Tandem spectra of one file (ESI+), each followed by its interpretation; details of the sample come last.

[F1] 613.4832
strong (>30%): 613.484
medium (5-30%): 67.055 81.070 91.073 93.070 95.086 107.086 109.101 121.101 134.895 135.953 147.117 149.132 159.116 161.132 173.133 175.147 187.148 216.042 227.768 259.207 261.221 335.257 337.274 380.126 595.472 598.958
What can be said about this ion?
Ion formula C39H65O5+; adduct and structure open. Class: Glycerolipids. (p = 0.98). Observed at 408 s.
Annotated peaks: 67.055 C5H7+; 81.070 C6H9+; 93.070 C7H9+; 95.086 C7H11+; 107.086 C8H11+; 109.101 C8H13+; 121.101 C9H13+; 147.117 C11H15+; 149.132 C11H17+; 159.116 C12H15+; 161.132 C12H17+; 173.133 C13H17+; 187.148 C14H19+; 216.042 C12H8O4+•; 259.207 C18H27O+; 261.221 C18H29O+; 335.257 C21H35O3+; 337.274 C21H37O3+; 595.472 C39H63O4+ (loss of H2O); 613.484 C39H65O5+ (precursor)

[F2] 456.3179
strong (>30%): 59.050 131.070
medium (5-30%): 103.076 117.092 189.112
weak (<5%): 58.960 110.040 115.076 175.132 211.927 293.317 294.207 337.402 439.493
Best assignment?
Ion C21H46NO9+, likely [M+NH4]+ of C21H42O9; structure open. (p = 0.99). Observed at 376 s.
Chance of each structure for C21H42O9 [M+NH4]+: CC(O)COC(C)COC(C)COC(C)COC(C)COC(C)COC(C)C(=O)O (in silico): 0.15; CC(O)COC(C)COC(C)COC(C)COC(C)COC(C)COCCC(=O)O: 0.05; none of these: 0.80
Annotated peaks: 59.050 C3H7O+; 103.076 C5H11O2+; 117.092 C6H13O2+; 131.070 C6H11O3+; 189.112 C9H17O4+

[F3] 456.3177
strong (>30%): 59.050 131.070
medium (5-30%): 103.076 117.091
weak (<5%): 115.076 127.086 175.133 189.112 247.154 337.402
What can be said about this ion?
Ion C21H46NO9+, likely [M+NH4]+ of C21H42O9; structure open. (p = 0.99). Observed at 376 s.
Chance of each structure for C21H42O9 [M+NH4]+: CC(O)COC(C)COC(C)COC(C)COC(C)COC(C)COC(C)C(=O)O (in silico): 0.15; CC(O)COC(C)COC(C)COC(C)COC(C)COC(C)COCCC(=O)O: 0.05; none of these: 0.80
Annotated peaks: 59.050 C3H7O+; 103.076 C5H11O2+; 115.076 C6H11O2+; 117.091 C6H13O2+; 131.070 C6H11O3+; 189.112 C9H17O4+

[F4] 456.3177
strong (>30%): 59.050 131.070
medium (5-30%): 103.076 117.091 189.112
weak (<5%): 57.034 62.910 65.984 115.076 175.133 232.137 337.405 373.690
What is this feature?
Ion C21H46NO9+, likely [M+NH4]+ of C21H42O9; structure open. (p = 0.99). Observed at 378 s.
Chance of each structure for C21H42O9 [M+NH4]+: CC(O)COC(C)COC(C)COC(C)COC(C)COC(C)COC(C)C(=O)O (in silico): 0.15; CC(O)COC(C)COC(C)COC(C)COC(C)COC(C)COCCC(=O)O: 0.05; none of these: 0.80
Annotated peaks: 59.050 C3H7O+; 103.076 C5H11O2+; 117.091 C6H13O2+; 131.070 C6H11O3+; 189.112 C9H17O4+

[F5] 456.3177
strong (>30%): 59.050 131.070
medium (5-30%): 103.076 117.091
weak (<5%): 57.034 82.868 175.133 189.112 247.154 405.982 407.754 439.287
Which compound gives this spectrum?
Ion C21H46NO9+, likely [M+NH4]+ of C21H42O9; structure open. Class: Organooxygen compounds. (p = 0.99). Observed at 378 s.
Chance of each structure for C21H42O9 [M+NH4]+: CC(O)COC(C)COC(C)COC(C)COC(C)COC(C)COC(C)C(=O)O (in silico): 0.15; CC(O)COC(C)COC(C)COC(C)COC(C)COC(C)COCCC(=O)O: 0.05; none of these: 0.80
Annotated peaks: 59.050 C3H7O+; 103.076 C5H11O2+; 117.091 C6H13O2+; 131.070 C6H11O3+; 189.112 C9H17O4+

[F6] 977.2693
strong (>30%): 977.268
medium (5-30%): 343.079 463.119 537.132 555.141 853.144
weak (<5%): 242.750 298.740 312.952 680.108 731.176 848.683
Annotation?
Ion C46H50NaO22+, likely [M+Na]+ of C46H50O22; structure open. Class: Carboxylic acids and derivatives. (p = 0.92). Observed at 397 s.
Chance of each structure for C46H50O22 [M+Na]+: COc1cc(C=CC(=O)OCC2OC(CO)(OC3OC(COC(C)=O)C(OC(=O)C=Cc4ccc(O)c(OC)c4)C(O)C3OC(C)=O)C(OC(=O)C=Cc3ccc(O)c(OC)c3)C2O)ccc1O (in silico): 0.09; COc1cc(C=CC(=O)OCC2OC(CO)(OC3OC(COC(=O)C=Cc4ccc(O)c(OC)c4)C(OC(C)=O)C(O)C3OC(C)=O)C(OC(=O)C=Cc3ccc(O)c(OC)c3)C2O)ccc1O (in silico): 0.04; none of these: 0.87
Annotated peaks: 312.952 C3H5O17+; 343.079 C16H16NaO7+; 463.119 C29H19O6+; 977.268 C46H50NaO22+ (precursor)

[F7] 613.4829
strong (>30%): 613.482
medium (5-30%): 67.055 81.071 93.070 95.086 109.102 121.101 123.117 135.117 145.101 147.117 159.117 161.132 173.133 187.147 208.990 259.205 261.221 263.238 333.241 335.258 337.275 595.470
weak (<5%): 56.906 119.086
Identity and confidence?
Ion formula C39H65O5+; adduct and structure open. Class: Glycerolipids. (p = 1.00). Observed at 414 s.
Annotated peaks: 67.055 C5H7+; 81.071 C6H9+; 93.070 C7H9+; 95.086 C7H11+; 109.102 C8H13+; 119.086 C9H11+; 121.101 C9H13+; 123.117 C9H15+; 135.117 C10H15+; 145.101 C11H13+; 147.117 C11H15+; 159.117 C12H15+; 161.132 C12H17+; 173.133 C13H17+; 187.147 C14H19+; 259.205 C18H27O+; 261.221 C18H29O+; 263.238 C18H31O+; 335.258 C21H35O3+; 337.275 C21H37O3+; 595.470 C39H63O4+ (loss of H2O); 613.482 C39H65O5+ (precursor)

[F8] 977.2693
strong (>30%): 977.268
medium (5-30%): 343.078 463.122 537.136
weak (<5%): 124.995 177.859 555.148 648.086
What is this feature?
Ion C46H50NaO22+, likely [M+Na]+ of C46H50O22; structure open. Class: Carboxylic acids and derivatives. (p = 0.95). Observed at 397 s.
Chance of each structure for C46H50O22 [M+Na]+: COc1cc(C=CC(=O)OCC2OC(CO)(OC3OC(COC(C)=O)C(OC(=O)C=Cc4ccc(O)c(OC)c4)C(O)C3OC(C)=O)C(OC(=O)C=Cc3ccc(O)c(OC)c3)C2O)ccc1O (in silico): 0.09; COc1cc(C=CC(=O)OCC2OC(CO)(OC3OC(COC(=O)C=Cc4ccc(O)c(OC)c4)C(OC(C)=O)C(O)C3OC(C)=O)C(OC(=O)C=Cc3ccc(O)c(OC)c3)C2O)ccc1O (in silico): 0.04; none of these: 0.87
Annotated peaks: 343.078 C16H16NaO7+; 555.148 C26H28NaO12+; 977.268 C46H50NaO22+ (precursor)

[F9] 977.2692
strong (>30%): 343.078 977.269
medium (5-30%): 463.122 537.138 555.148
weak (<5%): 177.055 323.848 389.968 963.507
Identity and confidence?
Ion C46H50NaO22+, likely [M+Na]+ of C46H50O22; structure open. Class: Carboxylic acids and derivatives. (p = 0.95). Observed at 398 s.
Chance of each structure for C46H50O22 [M+Na]+: COc1cc(C=CC(=O)OCC2OC(CO)(OC3OC(COC(C)=O)C(OC(=O)C=Cc4ccc(O)c(OC)c4)C(O)C3OC(C)=O)C(OC(=O)C=Cc3ccc(O)c(OC)c3)C2O)ccc1O (in silico): 0.09; COc1cc(C=CC(=O)OCC2OC(CO)(OC3OC(COC(=O)C=Cc4ccc(O)c(OC)c4)C(OC(C)=O)C(O)C3OC(C)=O)C(OC(=O)C=Cc3ccc(O)c(OC)c3)C2O)ccc1O (in silico): 0.04; none of these: 0.87
Annotated peaks: 177.055 C10H9O3+; 343.078 C16H16NaO7+; 389.968 C10H7NaO15+•; 463.122 C20H24NaO11+; 977.269 C46H50NaO22+ (precursor)

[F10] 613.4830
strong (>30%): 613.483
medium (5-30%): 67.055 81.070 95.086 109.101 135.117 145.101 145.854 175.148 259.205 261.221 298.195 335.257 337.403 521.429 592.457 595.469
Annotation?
Ion C39H65O5+, likely [M+H]+ of C39H64O5; structure open. (p = 1.00). Observed at 408 s.
Annotated peaks: 67.055 C5H7+; 81.070 C6H9+; 95.086 C7H11+; 109.101 C8H13+; 135.117 C10H15+; 145.101 C11H13+; 175.148 C13H19+; 259.205 C18H27O+; 261.221 C18H29O+; 335.257 C21H35O3+; 613.483 C39H65O5+ (precursor)

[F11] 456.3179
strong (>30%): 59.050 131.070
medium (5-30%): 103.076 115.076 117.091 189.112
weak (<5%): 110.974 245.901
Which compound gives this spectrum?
Ion C21H46NO9+, likely [M+NH4]+ of C21H42O9; structure open. Class: Organooxygen compounds. (p = 0.99). Observed at 380 s.
Chance of each structure for C21H42O9 [M+NH4]+: CC(O)COC(C)COC(C)COC(C)COC(C)COC(C)COC(C)C(=O)O (in silico): 0.15; CC(O)COC(C)COC(C)COC(C)COC(C)COC(C)COCCC(=O)O: 0.05; none of these: 0.80
Annotated peaks: 59.050 C3H7O+; 103.076 C5H11O2+; 115.076 C6H11O2+; 117.091 C6H13O2+; 131.070 C6H11O3+; 189.112 C9H17O4+

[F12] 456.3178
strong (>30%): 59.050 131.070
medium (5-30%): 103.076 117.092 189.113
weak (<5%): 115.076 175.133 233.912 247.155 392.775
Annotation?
Ion C21H46NO9+, likely [M+NH4]+ of C21H42O9; structure open. Class: Organooxygen compounds. (p = 0.99). Observed at 379 s.
Chance of each structure for C21H42O9 [M+NH4]+: CC(O)COC(C)COC(C)COC(C)COC(C)COC(C)COC(C)C(=O)O (in silico): 0.15; CC(O)COC(C)COC(C)COC(C)COC(C)COC(C)COCCC(=O)O: 0.05; none of these: 0.80
Annotated peaks: 59.050 C3H7O+; 103.076 C5H11O2+; 117.092 C6H13O2+; 131.070 C6H11O3+; 189.113 C9H17O4+

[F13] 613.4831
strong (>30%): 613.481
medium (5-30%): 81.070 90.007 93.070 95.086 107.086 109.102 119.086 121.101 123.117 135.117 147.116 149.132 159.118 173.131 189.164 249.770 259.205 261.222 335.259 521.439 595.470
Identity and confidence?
Ion formula C39H65O5+; adduct and structure open. (p = 1.00). Observed at 412 s.
Annotated peaks: 81.070 C6H9+; 93.070 C7H9+; 95.086 C7H11+; 107.086 C8H11+; 109.102 C8H13+; 119.086 C9H11+; 121.101 C9H13+; 123.117 C9H15+; 135.117 C10H15+; 147.116 C11H15+; 149.132 C11H17+; 189.164 C14H21+; 259.205 C18H27O+; 261.222 C18H29O+; 335.259 C21H35O3+; 595.470 C39H63O4+ (loss of H2O); 613.481 C39H65O5+ (precursor)

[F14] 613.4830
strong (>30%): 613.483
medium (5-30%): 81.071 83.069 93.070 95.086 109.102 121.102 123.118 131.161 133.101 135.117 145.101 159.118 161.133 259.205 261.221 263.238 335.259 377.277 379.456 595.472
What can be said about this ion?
Ion formula C39H65O5+; adduct and structure open. Class: Glycerolipids. (p = 0.98). Observed at 413 s.
Annotated peaks: 81.071 C6H9+; 93.070 C7H9+; 95.086 C7H11+; 109.102 C8H13+; 121.102 C9H13+; 123.118 C9H15+; 133.101 C10H13+; 135.117 C10H15+; 145.101 C11H13+; 159.118 C12H15+; 161.133 C12H17+; 259.205 C18H27O+; 261.221 C18H29O+; 263.238 C18H31O+; 335.259 C21H35O3+; 595.472 C39H63O4+ (loss of H2O); 613.483 C39H65O5+ (precursor)

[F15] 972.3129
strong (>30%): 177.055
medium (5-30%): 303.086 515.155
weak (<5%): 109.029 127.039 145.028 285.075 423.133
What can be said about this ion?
Ion C46H54NO22+, likely [M+NH4]+ of C46H50O22; structure open. Class: Carboxylic acids and derivatives. (p = 0.96). Observed at 393 s.
Chance of each structure for C46H50O22 [M+NH4]+: COc1cc(C=CC(=O)OCC2OC(CO)(OC3OC(COC(C)=O)C(OC(=O)C=Cc4ccc(O)c(OC)c4)C(O)C3OC(C)=O)C(OC(=O)C=Cc3ccc(O)c(OC)c3)C2O)ccc1O (in silico): 0.13; COc1cc(C=CC(=O)OCC2OC(COC(=O)C=Cc3ccc(O)c(OC)c3)(OC3OC(COC(C)=O)C(O)C(O)C3OC(C)=O)C(OC(=O)C=Cc3ccc(O)c(OC)c3)C2O)ccc1O: 0.10; COc1cc(C=CC(=O)OCC2OC(CO)(OC3OC(COC(=O)C=Cc4ccc(O)c(OC)c4)C(OC(C)=O)C(O)C3OC(C)=O)C(OC(=O)C=Cc3ccc(O)c(OC)c3)C2O)ccc1O (in silico): 0.05; none of these: 0.72
Annotated peaks: 177.055 C10H9O3+; 303.086 C16H15O6+; 515.155 C26H27O11+

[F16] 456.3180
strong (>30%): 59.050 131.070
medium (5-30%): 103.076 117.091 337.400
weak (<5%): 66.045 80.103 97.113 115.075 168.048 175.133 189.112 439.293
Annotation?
Ion C21H46NO9+, likely [M+NH4]+ of C21H42O9; structure open. (p = 0.99). Observed at 375 s.
Chance of each structure for C21H42O9 [M+NH4]+: CC(O)COC(C)COC(C)COC(C)COC(C)COC(C)COC(C)C(=O)O (in silico): 0.15; CC(O)COC(C)COC(C)COC(C)COC(C)COC(C)COCCC(=O)O: 0.05; none of these: 0.80
Annotated peaks: 59.050 C3H7O+; 103.076 C5H11O2+; 117.091 C6H13O2+; 131.070 C6H11O3+; 175.133 C9H19O3+; 189.112 C9H17O4+

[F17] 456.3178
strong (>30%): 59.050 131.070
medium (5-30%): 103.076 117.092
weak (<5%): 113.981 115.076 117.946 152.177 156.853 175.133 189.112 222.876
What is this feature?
Ion C21H46NO9+, likely [M+NH4]+ of C21H42O9; structure open. Class: Organooxygen compounds. (p = 0.99). Observed at 377 s.
Chance of each structure for C21H42O9 [M+NH4]+: CC(O)COC(C)COC(C)COC(C)COC(C)COC(C)COC(C)C(=O)O (in silico): 0.15; CC(O)COC(C)COC(C)COC(C)COC(C)COC(C)COCCC(=O)O: 0.05; none of these: 0.80
Annotated peaks: 59.050 C3H7O+; 103.076 C5H11O2+; 115.076 C6H11O2+; 117.092 C6H13O2+; 131.070 C6H11O3+

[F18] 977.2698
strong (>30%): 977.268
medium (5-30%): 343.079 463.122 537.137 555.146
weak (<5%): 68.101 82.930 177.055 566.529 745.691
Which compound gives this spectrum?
Ion C46H50NaO22+, likely [M+Na]+ of C46H50O22; structure open. Class: Carboxylic acids and derivatives. (p = 0.96). Observed at 392 s.
Chance of each structure for C46H50O22 [M+Na]+: COc1cc(C=CC(=O)OCC2OC(CO)(OC3OC(COC(C)=O)C(OC(=O)C=Cc4ccc(O)c(OC)c4)C(O)C3OC(C)=O)C(OC(=O)C=Cc3ccc(O)c(OC)c3)C2O)ccc1O (in silico): 0.09; COc1cc(C=CC(=O)OCC2OC(CO)(OC3OC(COC(=O)C=Cc4ccc(O)c(OC)c4)C(OC(C)=O)C(O)C3OC(C)=O)C(OC(=O)C=Cc3ccc(O)c(OC)c3)C2O)ccc1O (in silico): 0.04; none of these: 0.87
Annotated peaks: 177.055 C10H9O3+; 343.079 C16H16NaO7+; 555.146 C26H28NaO12+; 977.268 C46H50NaO22+ (precursor)

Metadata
Species: Trachycarpus fortunei
Mass spectrometer: Orbitrap Fusion
Sample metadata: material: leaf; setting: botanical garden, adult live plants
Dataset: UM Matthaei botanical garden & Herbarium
